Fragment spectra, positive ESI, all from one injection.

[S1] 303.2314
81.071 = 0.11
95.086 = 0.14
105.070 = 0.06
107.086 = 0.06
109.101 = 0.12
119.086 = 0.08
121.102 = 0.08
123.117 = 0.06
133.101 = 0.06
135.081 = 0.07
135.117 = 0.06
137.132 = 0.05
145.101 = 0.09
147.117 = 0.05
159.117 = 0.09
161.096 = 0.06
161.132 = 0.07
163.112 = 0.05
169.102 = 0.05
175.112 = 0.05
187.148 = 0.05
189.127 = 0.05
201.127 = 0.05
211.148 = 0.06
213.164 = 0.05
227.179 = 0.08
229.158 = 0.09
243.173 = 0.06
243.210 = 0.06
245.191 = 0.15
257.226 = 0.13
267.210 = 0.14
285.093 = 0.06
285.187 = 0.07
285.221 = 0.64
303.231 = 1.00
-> The ion is C20H31O2+. Retention time: 538 s.
Candidates, with the chance of each: Mibolerone, CC1CC2=CC(=O)CCC2C2CCC3(C)C(CCC3(C)O)C12 as [M+H]+ (0.19); CC1C(=O)C23CC(O)C4C(C)(C)CCCC4(C)C2C(O)CC1C3 as [M+H-H2O]+ (0.04); CC1(C)CCC(O)C2(C)C1CCC13CC4CC(OC4(CO)C1)C32 as [M+H-H2O]+ (0.03); other (0.74)
Assigned peaks: 81.071: C6H9+; 95.086: C7H11+; 105.070: C8H9+; 107.086: C8H11+; 109.101: C8H13+; 119.086: C9H11+; 121.102: C9H13+; 123.117: C9H15+; 133.101: C10H13+; 135.081: C9H11O+; 135.117: C10H15+; 137.132: C10H17+; 145.101: C11H13+; 147.117: C11H15+; 159.117: C12H15+; 161.096: C11H13O+; 161.132: C12H17+; 163.112: C11H15O+; 175.112: C12H15O+; 187.148: C14H19+; 189.127: C13H17O+; 201.127: C14H17O+; 213.164: C16H21+ (C4H10O2 lost); 227.179: C17H23+ (C3H8O2 lost); 229.158: C16H21O+ (C4H10O lost); 245.191: C17H25O+ (C3H6O lost); 267.210: C20H27+ (2 H2O lost); 285.221: C20H29O+ (H2O lost); 303.231: C20H31O2+ (precursor)

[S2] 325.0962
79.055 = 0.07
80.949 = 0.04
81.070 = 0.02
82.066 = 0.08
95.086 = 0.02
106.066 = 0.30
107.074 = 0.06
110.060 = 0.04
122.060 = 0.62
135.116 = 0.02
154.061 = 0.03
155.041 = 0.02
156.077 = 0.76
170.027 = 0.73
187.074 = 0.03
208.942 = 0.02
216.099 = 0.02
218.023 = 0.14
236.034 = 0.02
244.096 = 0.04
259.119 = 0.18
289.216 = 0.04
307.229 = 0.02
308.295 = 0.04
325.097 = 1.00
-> Ion C13H17N4O4S+, likely [M+H]+ of C13H16N4O4S; structure open. Class: Benzene and substituted derivatives. Retention time: 541 s.
Candidates for C13H16N4O4S [M+H]+, with the chance of each: CNc1ccc(S(=O)(=O)Nc2cc(OC)nc(OC)n2)cc1 (in silico) (0.15); other (0.85)
Assigned peaks: 79.055: C6H7+; 82.066: C5H8N+; 106.066: C7H8N+; 110.060: C6H8NO+; 122.060: C7H8NO+; 156.077: C6H10N3O2+; 170.027: C7H8NO2S+; 218.023: C6H8N3O4S+; 259.119: C13H15N4O2+ (H2O2S lost); 325.097: C13H17N4O4S+ (precursor)

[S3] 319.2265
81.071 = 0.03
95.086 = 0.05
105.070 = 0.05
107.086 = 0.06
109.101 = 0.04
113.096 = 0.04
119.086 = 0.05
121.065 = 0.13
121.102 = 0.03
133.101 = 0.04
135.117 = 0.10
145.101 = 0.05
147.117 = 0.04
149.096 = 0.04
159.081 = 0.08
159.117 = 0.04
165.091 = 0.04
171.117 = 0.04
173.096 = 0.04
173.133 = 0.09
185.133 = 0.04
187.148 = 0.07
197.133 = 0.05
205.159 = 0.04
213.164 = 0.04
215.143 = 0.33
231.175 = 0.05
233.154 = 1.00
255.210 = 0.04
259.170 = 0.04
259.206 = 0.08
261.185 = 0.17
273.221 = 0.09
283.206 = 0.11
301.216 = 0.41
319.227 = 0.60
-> The ion is C20H31O3+. Retention time: 541 s.
Assigned peaks: 95.086: C7H11+; 105.070: C8H9+; 107.086: C8H11+; 109.101: C8H13+; 119.086: C9H11+; 121.065: C8H9O+; 135.117: C10H15+; 145.101: C11H13+; 159.081: C11H11O+; 171.117: C13H15+; 173.096: C12H13O+; 173.133: C13H17+; 187.148: C14H19+; 215.143: C15H19O+; 231.175: C16H23O+ (C4H8O2 lost); 233.154: C15H21O2+ (C5H10O lost); 259.206: C18H27O+ (C2H4O2 lost); 261.185: C17H25O2+ (C3H6O lost); 273.221: C19H29O+ (CH2O2 lost); 283.206: C20H27O+ (2 H2O lost); 301.216: C20H29O2+ (H2O lost); 319.227: C20H31O3+ (precursor)

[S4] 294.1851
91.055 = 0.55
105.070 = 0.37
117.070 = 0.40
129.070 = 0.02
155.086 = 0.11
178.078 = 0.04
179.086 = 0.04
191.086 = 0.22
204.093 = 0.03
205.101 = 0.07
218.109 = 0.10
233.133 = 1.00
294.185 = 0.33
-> The ion is C20H24NO+. Class: Dibenzocycloheptenes. Retention time: 543 s.
Assigned peaks: 91.055: C7H7+; 105.070: C8H9+; 117.070: C9H9+; 155.086: C12H11+; 191.086: C15H11+; 205.101: C16H13+ (C4H11NO lost); 233.133: C18H17+ (C2H7NO lost); 294.185: C20H24NO+ (precursor)

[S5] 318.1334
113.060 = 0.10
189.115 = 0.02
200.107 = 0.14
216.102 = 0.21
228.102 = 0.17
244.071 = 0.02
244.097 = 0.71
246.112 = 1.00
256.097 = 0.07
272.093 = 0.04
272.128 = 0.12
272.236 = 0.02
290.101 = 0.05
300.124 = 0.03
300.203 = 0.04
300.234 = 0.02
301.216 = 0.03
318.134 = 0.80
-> Ion C17H20NO5+, likely [M+H]+ of C17H19NO5; structure open. Retention time: 547 s.
Assigned peaks: 113.060: C6H9O2+; 200.107: C13H14NO+; 216.102: C13H14NO2+; 228.102: C14H14NO2+ (C3H6O3 lost); 244.097: C14H14NO3+ (C3H6O2 lost); 246.112: C14H16NO3+ (C3H4O2 lost); 256.097: C15H14NO3+ (C2H6O2 lost); 272.128: C16H18NO3+ (CH2O2 lost); 318.134: C17H20NO5+ (precursor)

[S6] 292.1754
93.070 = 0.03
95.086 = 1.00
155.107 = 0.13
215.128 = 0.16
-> Ion C13H26NO6+, likely [M+NH4]+ of C13H22O6; structure open. Retention time: 578 s.
Assigned peaks: 95.086: C7H11+; 155.107: C9H15O2+; 215.128: C11H19O4+ (C2H7NO2 lost)

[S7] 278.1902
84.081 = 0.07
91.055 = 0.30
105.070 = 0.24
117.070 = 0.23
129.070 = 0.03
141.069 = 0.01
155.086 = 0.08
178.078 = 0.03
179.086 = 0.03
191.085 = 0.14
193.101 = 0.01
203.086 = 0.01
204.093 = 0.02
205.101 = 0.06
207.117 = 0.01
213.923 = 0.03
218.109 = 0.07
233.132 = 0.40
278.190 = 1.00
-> Putatively Amitriptyline (C20H23N, [M+H]+): CN(C)CCC=C1c2ccccc2CCc2ccccc21. Class: Benzenoids > Dibenzocycloheptenes. Retention time: 580 s.
Assigned peaks: 84.081: C5H10N+; 91.055: C7H7+ benzyl/tropylium; 105.070: C8H9+; 117.070: C9H9+; 129.070: C10H9+; 155.086: C12H11+; 179.086: C14H11+ (C6H13N lost); 191.085: C15H11+ (C5H13N lost); 193.101: C15H13+ (C5H11N lost); 205.101: C16H13+ (C4H11N lost); 207.117: C16H15+ (C4H9N lost); 218.109: C17H14+•; 233.132: C18H17+ (C2H7N lost); 278.190: C20H24N+ (precursor)

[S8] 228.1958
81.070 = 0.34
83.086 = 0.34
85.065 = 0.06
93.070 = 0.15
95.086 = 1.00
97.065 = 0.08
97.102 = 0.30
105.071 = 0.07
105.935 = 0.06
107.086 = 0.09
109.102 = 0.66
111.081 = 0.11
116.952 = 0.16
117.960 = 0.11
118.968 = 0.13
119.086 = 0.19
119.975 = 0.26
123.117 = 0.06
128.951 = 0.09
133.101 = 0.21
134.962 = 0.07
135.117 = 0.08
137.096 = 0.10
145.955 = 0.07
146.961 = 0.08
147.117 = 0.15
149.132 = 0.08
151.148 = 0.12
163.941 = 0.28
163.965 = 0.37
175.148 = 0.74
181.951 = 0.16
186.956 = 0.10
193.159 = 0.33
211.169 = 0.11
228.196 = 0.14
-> The ion is C13H26NO2+. Class: Fatty Acyls. Retention time: 582 s.
Assigned peaks: 81.070: C6H9+; 83.086: C6H11+; 85.065: C5H9O+; 93.070: C7H9+; 95.086: C7H11+; 97.065: C6H9O+; 97.102: C7H13+; 105.071: C8H9+; 107.086: C8H11+; 109.102: C8H13+; 111.081: C7H11O+; 119.086: C9H11+; 123.117: C9H15+; 133.101: C10H13+ (C3H13NO2 lost); 135.117: C10H15+ (C3H11NO2 lost); 147.117: C11H15+ (C2H11NO2 lost); 149.132: C11H17+ (C2H9NO2 lost); 151.148: C11H19+ (C2H7NO2 lost); 175.148: C13H19+ (2 H2O + NH3 lost); 193.159: C13H21O+ (H2O + NH3 lost); 211.169: C13H23O2+ (NH3 lost); 228.196: C13H26NO2+ (precursor)

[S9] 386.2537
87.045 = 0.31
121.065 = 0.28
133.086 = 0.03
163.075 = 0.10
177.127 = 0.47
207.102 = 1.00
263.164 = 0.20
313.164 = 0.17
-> The ion is C20H36NO6+. Retention time: 605 s.
Assigned peaks: 87.045: C4H7O2+; 121.065: C8H9O+; 163.075: C10H11O2+; 177.127: C12H17O+; 207.102: C12H15O3+; 313.164: C16H25O6+ (C4H11N lost)

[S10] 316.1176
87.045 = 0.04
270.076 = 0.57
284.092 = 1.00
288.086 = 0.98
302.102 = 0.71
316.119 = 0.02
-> Ion C17H18NO5+, likely [M+H]+ of C17H17NO5; structure open. Retention time: 611 s.
Assigned peaks: 270.076: C15H12NO4+ (C2H6O lost); 284.092: C16H14NO4+ (CH4O lost); 288.086: C15H14NO5+ (C2H4 lost); 302.102: C16H16NO5+ (CH2 lost); 316.119: C17H18NO5+ (precursor)

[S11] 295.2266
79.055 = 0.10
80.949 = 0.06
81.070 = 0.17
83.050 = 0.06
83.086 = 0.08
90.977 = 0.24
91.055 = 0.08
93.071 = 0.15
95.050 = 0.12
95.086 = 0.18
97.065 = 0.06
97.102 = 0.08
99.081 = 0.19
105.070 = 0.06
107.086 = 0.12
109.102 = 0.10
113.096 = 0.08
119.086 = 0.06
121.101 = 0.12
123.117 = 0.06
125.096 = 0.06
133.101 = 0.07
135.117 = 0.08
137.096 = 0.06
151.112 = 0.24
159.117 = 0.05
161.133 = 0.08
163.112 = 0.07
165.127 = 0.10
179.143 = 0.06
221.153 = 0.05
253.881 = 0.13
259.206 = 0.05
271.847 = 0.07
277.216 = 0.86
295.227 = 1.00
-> The ion is C18H31O3+. Retention time: 613 s.
Assigned peaks: 79.055: C6H7+; 81.070: C6H9+; 83.050: C5H7O+; 83.086: C6H11+; 91.055: C7H7+; 93.071: C7H9+; 95.050: C6H7O+; 95.086: C7H11+; 97.065: C6H9O+; 97.102: C7H13+; 99.081: C6H11O+; 105.070: C8H9+; 107.086: C8H11+; 109.102: C8H13+; 113.096: C7H13O+; 119.086: C9H11+; 121.101: C9H13+; 123.117: C9H15+; 125.096: C8H13O+; 133.101: C10H13+; 135.117: C10H15+; 137.096: C9H13O+; 151.112: C10H15O+; 159.117: C12H15+; 161.133: C12H17+; 163.112: C11H15O+; 165.127: C11H17O+; 179.143: C12H19O+; 221.153: C14H21O2+ (C4H10O lost); 259.206: C18H27O+ (2 H2O lost); 277.216: C18H29O2+ (H2O lost); 295.227: C18H31O3+ (precursor)

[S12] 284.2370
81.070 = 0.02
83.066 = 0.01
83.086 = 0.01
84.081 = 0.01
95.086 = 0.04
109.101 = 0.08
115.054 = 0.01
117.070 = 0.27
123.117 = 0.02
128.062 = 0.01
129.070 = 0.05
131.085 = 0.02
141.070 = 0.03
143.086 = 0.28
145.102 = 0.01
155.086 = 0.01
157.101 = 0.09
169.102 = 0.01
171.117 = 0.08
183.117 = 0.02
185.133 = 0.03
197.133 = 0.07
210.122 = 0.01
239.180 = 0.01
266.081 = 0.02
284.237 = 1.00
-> The ion is C20H30N+. Retention time: 614 s.
Assigned peaks: 81.070: C6H9+; 95.086: C7H11+; 109.101: C8H13+; 117.070: C9H9+; 123.117: C9H15+; 129.070: C10H9+; 131.085: C10H11+; 141.070: C11H9+; 143.086: C11H11+; 157.101: C12H13+; 171.117: C13H15+; 183.117: C14H15+; 185.133: C14H17+ (C6H13N lost); 197.133: C15H17+ (C5H13N lost); 239.180: C18H23+ (C2H7N lost); 284.237: C20H30N+ (precursor)

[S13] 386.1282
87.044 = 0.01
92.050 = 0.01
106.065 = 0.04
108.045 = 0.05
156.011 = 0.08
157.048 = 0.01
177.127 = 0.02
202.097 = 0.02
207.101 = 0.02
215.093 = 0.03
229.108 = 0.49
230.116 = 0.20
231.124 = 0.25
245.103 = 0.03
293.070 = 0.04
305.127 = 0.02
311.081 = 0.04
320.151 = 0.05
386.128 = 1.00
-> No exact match. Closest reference: Sulfapyrazole, Cc1cc(NS(=O)(=O)c2ccc(N)cc2)n(-c2ccccc2)n1 ([M+H]+ 329.1067), shifted by +57.0215 (+C2H3NO). Ion C18H20N5O3S+, neutral C18H19N5O3S. The formula is firmer than the structure. Retention time: 621 s.
Assigned peaks: 92.050: C6H6N+; 106.065: C7H8N+; 108.045: C6H6NO+; 156.011: C6H6NO2S+; 202.097: C11H12N3O+; 215.093: C11H11N4O+; 229.108: C12H13N4O+; 230.116: C12H14N4O+•; 231.124: C12H15N4O+; 293.070: C12H13N4O3S+ (C6H7N lost); 386.128: C18H20N5O3S+ (precursor)

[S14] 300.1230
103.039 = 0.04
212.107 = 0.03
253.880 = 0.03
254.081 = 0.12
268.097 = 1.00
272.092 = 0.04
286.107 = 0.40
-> Ion C17H18NO4+, likely [M+H]+ of C17H17NO4; structure open. Retention time: 622 s.
Candidates for C17H17NO4 [M+H]+, with the chance of each: COC(=O)c1cc2cc3c4c(c2oc1=O)CCCN4CCC3 (in silico) (0.17); COC(=O)c1cc2c([nH]c1=O)-c1cc(C)ccc1OCC2C (0.08); other (0.75)
Assigned peaks: 254.081: C15H12NO3+ (C2H6O lost); 268.097: C16H14NO3+ (CH4O lost); 272.092: C15H14NO4+ (C2H4 lost); 286.107: C16H16NO4+ (CH2 lost)

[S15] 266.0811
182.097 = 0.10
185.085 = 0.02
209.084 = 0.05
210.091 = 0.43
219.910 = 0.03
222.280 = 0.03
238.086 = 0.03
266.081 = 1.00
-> The ion is C16H12NO3+. Retention time: 629 s.
Assigned peaks: 182.097: C13H12N+ (C3O3 lost); 209.084: C14H11NO+•; 210.091: C14H12NO+ (C2O2 lost); 238.086: C15H12NO2+ (CO lost); 266.081: C16H12NO3+ (precursor)

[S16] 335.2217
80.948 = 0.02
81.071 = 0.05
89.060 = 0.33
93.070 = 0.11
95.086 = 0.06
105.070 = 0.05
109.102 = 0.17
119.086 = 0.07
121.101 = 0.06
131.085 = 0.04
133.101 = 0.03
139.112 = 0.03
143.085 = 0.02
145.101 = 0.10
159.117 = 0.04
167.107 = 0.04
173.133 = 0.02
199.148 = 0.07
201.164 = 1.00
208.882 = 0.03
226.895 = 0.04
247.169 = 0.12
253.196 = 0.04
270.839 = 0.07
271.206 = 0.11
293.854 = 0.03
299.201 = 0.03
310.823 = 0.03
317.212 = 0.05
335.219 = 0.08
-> The ion is C20H31O4+. Retention time: 634 s.
Assigned peaks: 81.071: C6H9+; 93.070: C7H9+; 95.086: C7H11+; 105.070: C8H9+; 109.102: C8H13+; 119.086: C9H11+; 121.101: C9H13+; 145.101: C11H13+; 199.148: C15H19+; 201.164: C15H21+; 247.169: C16H23O2+ (C4H8O2 lost); 271.206: C19H27O+ (CH2O2 + H2O lost); 317.212: C20H29O3+ (H2O lost); 335.219: C20H31O4+ (precursor)

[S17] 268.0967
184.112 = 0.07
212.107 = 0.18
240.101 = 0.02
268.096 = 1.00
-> The ion is C16H14NO3+. Class: Coumarins and derivatives. Retention time: 635 s.
Candidates, with the chance of each: Coumarin 343, O=C(O)c1cc2cc3c4c(c2oc1=O)CCCN4CCC3 as [M+H-H2O]+ (0.30); Cc1cc(=O)oc2c1c(=O)n1c3c(cccc23)CCC1 as [M+H]+ (0.04); other (0.66)
Assigned peaks: 184.112: C13H14N+ (C3O3 lost); 212.107: C14H14NO+ (C2O2 lost); 240.101: C15H14NO2+ (CO lost); 268.096: C16H14NO3+ (precursor)

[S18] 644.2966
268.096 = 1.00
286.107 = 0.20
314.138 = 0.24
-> The ion is C36H42N3O8+. This ion alone may not settle the call. Retention time: 638 s.
Assigned peaks: 268.096: C16H14NO3+

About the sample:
Instrument: Q Exactive
Preparation in this study: PPL solid-phase extracts of seawater, native spray infusion with iron addition, Q Exactive mass spectrometer.
Run type: pooled QC
Method: native spray with iron addition, Q Exactive
Dataset: CCE 2017 Functional Metabolomics (Native Spray - Iron Addition)
Repository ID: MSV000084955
